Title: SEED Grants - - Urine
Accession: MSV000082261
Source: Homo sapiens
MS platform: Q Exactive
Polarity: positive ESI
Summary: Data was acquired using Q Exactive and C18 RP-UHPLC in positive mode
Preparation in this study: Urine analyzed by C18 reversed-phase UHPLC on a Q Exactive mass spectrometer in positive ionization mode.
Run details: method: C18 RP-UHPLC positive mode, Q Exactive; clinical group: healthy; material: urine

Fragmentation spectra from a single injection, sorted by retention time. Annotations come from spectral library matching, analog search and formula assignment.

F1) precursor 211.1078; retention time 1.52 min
(61.0401 4) (68.0498 1) (70.0654 24) [C4H8N+] (86.0601 12) [C4H8NO+] (91.0543 6) [C7H7+] (98.0600 5) [C5H8NO+] (111.0441 2) [C6H7O2+] (114.0550 6) [C5H8NO2+ (loss of C5H7NO)] (125.0711 1) (147.0918 3) [C9H11N2+ (loss of CH2O2 + H2O)] (164.0813 1) (165.1023 3) [C9H13N2O+ (loss of CH2O2)] (175.0870 2) [C10H11N2O+ (loss of 2 H2O)] (181.0971 1) (193.0973 6) [C10H13N2O2+ (loss of H2O)] (194.0927 1) (203.0342 2) (211.1078 100) [C10H15N2O3+ (precursor)]
Annotation: Composition C10H15N2O3+; not identified further. Likely class: Carboxylic acids and derivatives.
Structure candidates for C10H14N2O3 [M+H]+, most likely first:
0.28 Cyclic-Pro-hyp, O=C1C2CC(O)CN2C(=O)C2CCCN12
0.04 Pelopurin A, O=C1C2CCCN2C(=O)C2(O)CCCN12
0.04 O=C1C2C(O)CCN2C(=O)C2CCCN12 (in silico)
0.64 not listed

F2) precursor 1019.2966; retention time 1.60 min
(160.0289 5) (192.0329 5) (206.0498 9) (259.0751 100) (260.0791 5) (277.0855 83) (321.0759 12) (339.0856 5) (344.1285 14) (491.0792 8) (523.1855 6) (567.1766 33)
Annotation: Unassigned.

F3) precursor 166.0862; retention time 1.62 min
(71.0858 13) (80.0496 49) [C5H6N+ (loss of C4H6O2)] (87.0441 48) [C4H7O2+ (loss of C5H5N)] (93.0699 11) [C7H9+ (loss of C2H3NO2)] (96.0444 89) [C5H6NO+ (loss of C4H6O)] (107.0855 17) [C8H11+ (loss of CHNO2)] (108.0443 15) [C6H6NO+ (loss of C3H6O)] (120.0445 13) [C7H6NO+ (loss of C2H6O)] (120.0808 100) [C8H10N+ (loss of CH2O2)] (121.0654 10) [C8H9O+ (loss of CH3NO)] (121.0759 16) (124.0505 38) (136.0757 16) [C8H10NO+ (loss of CH2O)] (138.0550 13) [C7H8NO2+ (loss of C2H4)] (139.0864 31) (142.0612 14) (148.0390 16) (166.0863 52) [C9H12NO2+ (precursor)]
Annotation: C9H12NO2+; most likely C9H11NO2 as [M+H]+. No structure assigned.
Structure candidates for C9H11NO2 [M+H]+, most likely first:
0.25 4-Hydroxy-1-(3-pyridinyl)-1-butanone, O=C(CCCO)c1cccnc1
0.06 5-(3-Pyridyl)-2-hydroxytetrahydrofuran, OC1CCC(c2cccnc2)O1
0.04 O=C1C2=C(C=CCCN2)CC1O (in silico)
0.65 not listed

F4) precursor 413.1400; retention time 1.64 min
(120.0656 18) [C4H10NO3+] (136.0618 100) [C5H6N5+ protonated adenine] (162.0411 83) [C6H4N5O+] (281.0987 63) [C10H13N6O4+] (282.1020 4)
Annotation: Level 2: N6-Threonylcarbamoyladenosine | C15H20N6O8 | [M+H]+ | CC(O)C(NC(=O)Nc1ncnc2c1ncn2C1OC(CO)C(O)C1O)C(=O)O. Belongs to Purine nucleosides.

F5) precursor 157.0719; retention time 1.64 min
(55.0547 7) (69.0702 5) (70.0654 9) [C4H8N+ (loss of CHN3O2)] (83.0493 19) (84.0809 4) (93.0698 4) (97.0646 4) (98.0601 11) (110.0712 10) (111.0553 12) (111.0807 4) (112.0757 13) (114.0662 100) [C4H8N3O+ (loss of HNCO)] (116.0705 10) (139.0754 5) (140.0453 4) [C5H6N3O2+ (loss of NH3)] (140.0704 6) (157.0723 6) [C5H9N4O2+ (precursor)]
Annotation: Composition C5H9N4O2+; not identified further.
